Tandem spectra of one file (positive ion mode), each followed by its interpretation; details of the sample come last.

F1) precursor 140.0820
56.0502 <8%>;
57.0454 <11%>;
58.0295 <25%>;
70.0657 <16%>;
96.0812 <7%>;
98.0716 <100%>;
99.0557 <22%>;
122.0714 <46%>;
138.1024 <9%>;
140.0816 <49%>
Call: Ion C6H10N3O+, likely [M+H]+ of C6H9N3O; structure open. RT 4.9 min.
Fragment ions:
- 56.0502 C3H6N+ loss of C3H4N2O
- 57.0454 C2H5N2+ loss of C4H5NO
- 58.0295 C2H4NO+ loss of C4H6N2
- 70.0657 C4H8N+ loss of C2H2N2O
- 98.0716 C4H8N3+ loss of C2H2O
- 99.0557 C4H7N2O+ loss of C2H3N
- 122.0714 C6H8N3+ loss of H2O
- 140.0816 C6H10N3O+ precursor

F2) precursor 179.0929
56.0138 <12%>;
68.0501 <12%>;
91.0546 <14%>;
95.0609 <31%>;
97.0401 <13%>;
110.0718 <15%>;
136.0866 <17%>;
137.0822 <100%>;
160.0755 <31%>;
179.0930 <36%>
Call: Ion formula C8H11N4O+; adduct and structure open. RT 4.9 min.
Fragment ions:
- 56.0138 C2H2NO+
- 68.0501 C4H6N+
- 95.0609 C5H7N2+ loss of C3H4N2O
- 97.0401 C4H5N2O+ loss of C4H6N2
- 110.0718 C5H8N3+ loss of C3H3NO
- 136.0866 C7H10N3+ loss of HNCO
- 137.0822 C6H9N4+ loss of C2H2O
- 160.0755 C8H8N4+•
- 179.0930 C8H11N4O+ precursor

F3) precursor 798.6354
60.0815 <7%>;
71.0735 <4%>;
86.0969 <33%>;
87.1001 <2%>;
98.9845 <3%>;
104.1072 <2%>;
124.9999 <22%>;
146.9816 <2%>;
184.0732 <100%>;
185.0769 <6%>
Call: Level 3: PC O-38:3 | C46H88NO7P | [M+H]+. RT 5.0 min.
Fragment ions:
- 60.0815 C3H10N+
- 86.0969 C5H12N+
- 124.9999 C2H6O4P+
- 184.0732 C5H15NO4P+

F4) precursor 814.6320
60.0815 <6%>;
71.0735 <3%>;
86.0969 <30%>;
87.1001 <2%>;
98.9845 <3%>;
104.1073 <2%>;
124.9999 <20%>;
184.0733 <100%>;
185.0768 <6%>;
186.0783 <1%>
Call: Lipid: PC 38:2 (C46H88NO8P, [M+H]+). RT 5.0 min.
Fragment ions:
- 60.0815 C3H10N+
- 86.0969 C5H12N+
- 124.9999 C2H6O4P+
- 184.0733 C5H15NO4P+

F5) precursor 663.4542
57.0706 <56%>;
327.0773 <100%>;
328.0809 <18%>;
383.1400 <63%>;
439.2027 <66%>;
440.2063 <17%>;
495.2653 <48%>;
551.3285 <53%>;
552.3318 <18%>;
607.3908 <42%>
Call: [M+H]+ of C42H63O4P. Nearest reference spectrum Tris(2,4-di-tert-butylphenyl)phosphate, c1cc(OP(=O)(Oc2ccc(C(C)(C)C)cc2C(C)(C)C)Oc2ccc(C(C)(C)C)cc2C(C)(C)C)c(C(C)(C)C)cc1C(C)(C)C; the fit is partial, so an isomer is as likely. Belongs to Organic phosphoric acids and derivatives. RT 5.0 min.
Fragment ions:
- 327.0773 C18H16O4P+
- 383.1400 C22H24O4P+
- 439.2027 C26H32O4P+
- 495.2653 C30H40O4P+
- 551.3285 C34H48O4P+
- 607.3908 C38H56O4P+ loss of C4H8

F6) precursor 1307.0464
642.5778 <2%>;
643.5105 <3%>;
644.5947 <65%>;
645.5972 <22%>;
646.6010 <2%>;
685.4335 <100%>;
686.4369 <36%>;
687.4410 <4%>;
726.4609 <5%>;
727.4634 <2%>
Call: Unassigned. RT 5.0 min.

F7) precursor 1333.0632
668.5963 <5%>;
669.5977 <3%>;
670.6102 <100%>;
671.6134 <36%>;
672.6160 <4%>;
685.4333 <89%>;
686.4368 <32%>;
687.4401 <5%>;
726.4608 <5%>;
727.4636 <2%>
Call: Not annotated. RT 5.1 min.

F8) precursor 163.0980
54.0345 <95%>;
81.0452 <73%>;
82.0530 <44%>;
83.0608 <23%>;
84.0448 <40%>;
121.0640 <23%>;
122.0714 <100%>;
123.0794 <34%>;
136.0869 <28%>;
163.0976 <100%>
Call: Ion formula C8H11N4+; adduct and structure open. RT 5.1 min.
Fragment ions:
- 54.0345 C3H4N+
- 81.0452 C4H5N2+ loss of C4H6N2
- 83.0608 C4H7N2+ loss of C4H4N2
- 121.0640 C6H7N3+•
- 122.0714 C6H8N3+ loss of C2H3N
- 123.0794 C6H9N3+•
- 136.0869 C7H10N3+ loss of HCN
- 163.0976 C8H11N4+ precursor

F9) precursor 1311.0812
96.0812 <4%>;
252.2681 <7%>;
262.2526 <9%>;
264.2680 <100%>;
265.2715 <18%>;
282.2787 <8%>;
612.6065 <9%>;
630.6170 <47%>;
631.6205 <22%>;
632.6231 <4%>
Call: No confident match or formula. RT 5.1 min.

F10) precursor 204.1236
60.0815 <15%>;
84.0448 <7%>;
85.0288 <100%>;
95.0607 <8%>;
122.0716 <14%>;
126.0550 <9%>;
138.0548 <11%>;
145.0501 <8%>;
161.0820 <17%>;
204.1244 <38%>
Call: Ion formula C9H18NO4+; adduct and structure open. RT 5.1 min.
Fragment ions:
- 60.0815 C3H10N+
- 84.0448 C4H6NO+
- 85.0288 C4H5O2+
- 126.0550 C6H8NO2+ loss of C3H10O2
- 138.0548 C7H8NO2+ loss of C2H10O2
- 145.0501 C6H9O4+ loss of C3H9N
- 161.0820 C7H13O4+ loss of C2H5N
- 204.1244 C9H18NO4+ precursor

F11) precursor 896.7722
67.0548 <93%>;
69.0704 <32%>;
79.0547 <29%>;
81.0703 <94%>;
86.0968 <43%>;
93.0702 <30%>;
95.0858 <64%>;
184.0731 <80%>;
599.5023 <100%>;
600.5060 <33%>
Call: Precursor ion composition C57H102NO6+; no structure assigned. RT 5.2 min.
Fragment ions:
- 67.0548 C5H7+
- 69.0704 C5H9+
- 79.0547 C6H7+
- 81.0703 C6H9+
- 86.0968 C5H12N+
- 93.0702 C7H9+
- 95.0858 C7H11+
- 184.0731 C9H12O4+•
- 599.5023 C39H67O4+

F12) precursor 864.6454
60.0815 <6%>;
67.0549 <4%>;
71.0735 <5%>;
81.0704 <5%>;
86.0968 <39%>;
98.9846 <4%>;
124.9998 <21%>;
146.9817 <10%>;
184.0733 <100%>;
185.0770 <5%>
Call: Ion C50H91NO8P+, likely [M+H]+ of C50H90NO8P; structure open. Class: Glycerophospholipids. RT 5.2 min.
Fragment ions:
- 60.0815 C3H10N+
- 81.0704 C6H9+
- 86.0968 C5H12N+
- 98.9846 H4O4P+
- 124.9998 C2H6O4P+
- 184.0733 C5H15NO4P+

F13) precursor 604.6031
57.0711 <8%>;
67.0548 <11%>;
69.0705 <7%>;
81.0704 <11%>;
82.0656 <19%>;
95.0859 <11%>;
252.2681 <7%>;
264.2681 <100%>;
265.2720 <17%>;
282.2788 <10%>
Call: Level 3: Cer 18:1;O2/22:0 | C40H79NO3 | [M+H-H2O]+. RT 5.2 min.
Fragment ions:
- 67.0548 C5H7+
- 69.0705 C5H9+
- 81.0704 C6H9+
- 82.0656 C5H8N+
- 95.0859 C7H11+
- 252.2681 C17H34N+
- 264.2681 C18H34N+
- 282.2788 C18H36NO+

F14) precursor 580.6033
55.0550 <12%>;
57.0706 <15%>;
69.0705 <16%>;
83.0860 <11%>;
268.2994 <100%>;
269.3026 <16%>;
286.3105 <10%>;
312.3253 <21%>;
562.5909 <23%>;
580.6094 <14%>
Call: Ion C38H78NO2+, likely [M+H]+ of C38H77NO2; structure open. RT 5.2 min.
Fragment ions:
- 55.0550 C4H7+
- 57.0706 C4H9+
- 69.0705 C5H9+
- 83.0860 C6H11+
- 268.2994 C18H38N+
- 286.3105 C18H40NO+
- 312.3253 C20H42NO+
- 562.5909 C38H76NO+ loss of H2O
- 580.6094 C38H78NO2+ precursor
Ranked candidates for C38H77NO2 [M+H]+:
- N-[(2S,3R)-3-hydroxyoctadecan-2-yl]icosanamide, CCCCCCCCCCCCCCCCCCCC(=O)NC(C)C(O)CCCCCCCCCCCCCCC, p=28%
- N-(1-hydroxyoctadecan-2-yl)icosanamide, CCCCCCCCCCCCCCCCCCCC(=O)NC(CO)CCCCCCCCCCCCCCCC, p=7%
- not listed, p=65%

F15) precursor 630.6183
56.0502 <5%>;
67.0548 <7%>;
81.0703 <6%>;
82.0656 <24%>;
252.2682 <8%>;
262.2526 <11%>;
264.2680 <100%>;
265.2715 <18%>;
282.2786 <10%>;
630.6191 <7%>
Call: ceramide; Cer 18:1;O2/24:1; C42H81NO3; [M+H-H2O]+. RT 5.3 min.
Fragment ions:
- 56.0502 C3H6N+
- 67.0548 C5H7+
- 81.0703 C6H9+
- 82.0656 C5H8N+
- 252.2682 C17H34N+
- 262.2526 C18H32N+
- 264.2680 C18H34N+
- 282.2786 C18H36NO+
- 630.6191 C42H80NO2+ precursor

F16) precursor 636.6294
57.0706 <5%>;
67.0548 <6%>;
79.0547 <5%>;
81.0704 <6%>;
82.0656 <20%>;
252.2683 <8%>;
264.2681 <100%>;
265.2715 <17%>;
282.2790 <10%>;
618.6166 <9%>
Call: Cer 18:1;O2/23:0, C41H81NO3, [M+H]+; ceramide by its class-specific fragments. RT 5.3 min.
Fragment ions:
- 57.0706 C4H9+
- 67.0548 C5H7+
- 79.0547 C6H7+
- 81.0704 C6H9+
- 82.0656 C5H8N+
- 252.2683 C17H34N+
- 264.2681 C18H34N+
- 282.2790 C18H36NO+
- 618.6166 C41H80NO2+ loss of H2O

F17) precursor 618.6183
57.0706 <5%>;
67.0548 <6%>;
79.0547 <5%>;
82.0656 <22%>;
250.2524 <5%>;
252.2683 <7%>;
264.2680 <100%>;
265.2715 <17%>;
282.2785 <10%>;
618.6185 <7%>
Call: Fragments are those of a ceramide. Mass fits Cer 18:1;O2/23:0, C41H81NO3, as [M+H-H2O]+. RT 5.3 min.
Fragment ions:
- 57.0706 C4H9+
- 67.0548 C5H7+
- 79.0547 C6H7+
- 82.0656 C5H8N+
- 250.2524 C17H32N+
- 252.2683 C17H34N+
- 264.2680 C18H34N+
- 282.2785 C18H36NO+
- 618.6185 C41H80NO2+ precursor

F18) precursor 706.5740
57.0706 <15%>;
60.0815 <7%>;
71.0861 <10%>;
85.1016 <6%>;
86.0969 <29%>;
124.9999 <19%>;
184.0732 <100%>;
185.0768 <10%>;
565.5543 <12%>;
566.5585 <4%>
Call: Ion formula C39H81NO7P+; adduct and structure open. Class: Glycerophospholipids. RT 5.3 min.
Fragment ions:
- 57.0706 C4H9+
- 60.0815 C3H10N+
- 71.0861 C5H11+
- 85.1016 C6H13+
- 86.0969 C5H12N+
- 124.9999 C2H6O4P+
- 184.0732 C5H15NO4P+
- 565.5543 C37H73O3+

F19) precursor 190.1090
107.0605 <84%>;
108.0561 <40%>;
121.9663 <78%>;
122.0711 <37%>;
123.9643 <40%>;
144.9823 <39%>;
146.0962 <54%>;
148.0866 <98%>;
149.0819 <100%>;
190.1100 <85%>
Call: Ion formula C9H12N5+; adduct and structure open. RT 5.3 min.
Fragment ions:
- 107.0605 C6H7N2+ loss of C3H5N3
- 108.0561 C5H6N3+ loss of C4H6N2
- 122.0711 C6H8N3+ loss of C3H4N2
- 148.0866 C8H10N3+ loss of CH2N2
- 149.0819 C7H9N4+ loss of C2H3N
- 190.1100 C9H12N5+ precursor

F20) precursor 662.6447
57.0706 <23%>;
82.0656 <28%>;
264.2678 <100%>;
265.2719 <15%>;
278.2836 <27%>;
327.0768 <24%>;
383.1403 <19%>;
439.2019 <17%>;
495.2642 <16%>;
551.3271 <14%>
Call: Lipid: Cer 18:1;O2/25:1 (C43H83NO3, [M+H]+). RT 5.3 min.
Fragment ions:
- 57.0706 C4H9+
- 82.0656 C5H8N+
- 264.2678 C18H34N+
- 278.2836 C19H36N+

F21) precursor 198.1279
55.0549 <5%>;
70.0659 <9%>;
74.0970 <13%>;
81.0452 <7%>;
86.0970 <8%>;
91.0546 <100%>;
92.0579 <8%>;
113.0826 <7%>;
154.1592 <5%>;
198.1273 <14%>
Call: Ion formula C14H16N+; adduct and structure open. RT 5.4 min.
Fragment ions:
- 55.0549 C4H7+
- 70.0659 C4H8N+
- 91.0546 C7H7+
- 198.1273 C14H16N+ precursor

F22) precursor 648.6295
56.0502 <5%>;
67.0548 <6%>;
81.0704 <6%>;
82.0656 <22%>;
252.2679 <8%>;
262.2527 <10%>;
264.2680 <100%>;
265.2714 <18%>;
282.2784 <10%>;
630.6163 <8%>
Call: Level 3: Cer 18:1;O2/24:1 | C42H81NO3 | [M+H]+. RT 5.4 min.
Fragment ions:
- 56.0502 C3H6N+
- 67.0548 C5H7+
- 81.0704 C6H9+
- 82.0656 C5H8N+
- 252.2679 C17H34N+
- 262.2527 C18H32N+
- 264.2680 C18H34N+
- 282.2784 C18H36NO+

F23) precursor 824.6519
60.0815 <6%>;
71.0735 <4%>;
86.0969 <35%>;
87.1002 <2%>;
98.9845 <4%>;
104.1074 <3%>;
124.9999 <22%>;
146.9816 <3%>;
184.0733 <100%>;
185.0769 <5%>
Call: Ion C48H91NO7P+, likely [M+H]+ of C48H90NO7P; structure open. Class: Glycerophospholipids. RT 5.4 min.
Fragment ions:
- 60.0815 C3H10N+
- 86.0969 C5H12N+
- 124.9999 C2H6O4P+
- 184.0733 C5H15NO4P+

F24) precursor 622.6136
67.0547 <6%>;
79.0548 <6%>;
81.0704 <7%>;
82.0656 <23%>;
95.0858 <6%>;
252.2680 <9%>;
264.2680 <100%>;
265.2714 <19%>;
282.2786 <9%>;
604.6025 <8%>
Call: Head-group and chain ions give ceramide: Cer 18:1;O2/22:0, C40H79NO3, [M+H]+. Double-bond positions are not determined. RT 5.4 min.
Fragment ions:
- 67.0547 C5H7+
- 79.0548 C6H7+
- 81.0704 C6H9+
- 82.0656 C5H8N+
- 95.0858 C7H11+
- 252.2680 C17H34N+
- 264.2680 C18H34N+
- 282.2786 C18H36NO+
- 604.6025 C40H78NO2+ loss of H2O

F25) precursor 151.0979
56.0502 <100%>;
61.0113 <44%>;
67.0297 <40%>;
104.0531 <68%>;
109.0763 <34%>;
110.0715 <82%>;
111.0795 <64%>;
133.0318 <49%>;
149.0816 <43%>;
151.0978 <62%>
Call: Ion formula C7H11N4+; adduct and structure open. RT 5.4 min.
Fragment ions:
- 56.0502 C3H6N+ loss of C4H5N3
- 67.0297 C3H3N2+ loss of C4H8N2
- 109.0763 C6H9N2+ loss of CH2N2
- 110.0715 C5H8N3+ loss of C2H3N
- 151.0978 C7H11N4+ precursor

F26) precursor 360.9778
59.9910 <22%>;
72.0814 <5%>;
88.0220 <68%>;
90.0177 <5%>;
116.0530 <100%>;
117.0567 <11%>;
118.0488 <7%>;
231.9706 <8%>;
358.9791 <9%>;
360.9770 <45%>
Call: Not annotated. RT 5.4 min.

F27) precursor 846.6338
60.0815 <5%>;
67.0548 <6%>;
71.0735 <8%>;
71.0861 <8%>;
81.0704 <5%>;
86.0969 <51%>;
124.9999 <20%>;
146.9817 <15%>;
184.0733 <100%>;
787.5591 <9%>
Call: Ion formula C48H90NNaO7P+; adduct and structure open. Class: Glycerophospholipids. Another ion of the same compound would help confirm this. RT 5.5 min.
Fragment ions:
- 60.0815 C3H10N+
- 67.0548 C5H7+
- 71.0861 C5H11+
- 81.0704 C6H9+
- 86.0969 C5H12N+
- 146.9817 C2H5NaO4P+
- 787.5591 C45H81NaO7P+ loss of C3H9N

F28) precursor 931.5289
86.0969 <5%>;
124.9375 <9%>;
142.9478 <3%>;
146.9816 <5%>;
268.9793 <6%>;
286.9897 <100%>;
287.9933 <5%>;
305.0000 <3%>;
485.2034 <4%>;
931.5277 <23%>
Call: Unknown. RT 5.6 min.

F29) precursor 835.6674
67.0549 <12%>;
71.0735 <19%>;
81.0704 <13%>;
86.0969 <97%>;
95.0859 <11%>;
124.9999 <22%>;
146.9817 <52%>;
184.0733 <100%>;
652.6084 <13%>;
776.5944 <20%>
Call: Ion formula C47H93N2NaO6P+; adduct and structure open. Class: Sphingolipids. RT 5.7 min.
Fragment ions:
- 67.0549 C5H7+
- 81.0704 C6H9+
- 86.0969 C5H12N+
- 95.0859 C7H11+
- 146.9817 C2H5NaO4P+
- 776.5944 C44H84NNaO6P+ loss of C3H9N

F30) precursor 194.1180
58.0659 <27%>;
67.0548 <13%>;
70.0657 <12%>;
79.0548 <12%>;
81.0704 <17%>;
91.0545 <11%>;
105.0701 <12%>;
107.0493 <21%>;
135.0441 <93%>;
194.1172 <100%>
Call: Ion formula C11H16NO2+; adduct and structure open. RT 5.7 min.
Fragment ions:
- 58.0659 C3H8N+
- 67.0548 C5H7+
- 70.0657 C4H8N+
- 79.0548 C6H7+
- 81.0704 C6H9+
- 91.0545 C7H7+
- 105.0701 C8H9+ loss of C3H7NO2
- 107.0493 C7H7O+ loss of C4H9NO
- 135.0441 C8H7O2+ loss of C3H9N
- 194.1172 C11H16NO2+ precursor

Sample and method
Source: Mus musculus
MS platform: Q Exactive Plus
Sample: health: acute Chagas disease (T. cruzi infected); intestine segment position: A; time: 10 days of treatment; material: large intestine tissue; treatment: carnitine
Project: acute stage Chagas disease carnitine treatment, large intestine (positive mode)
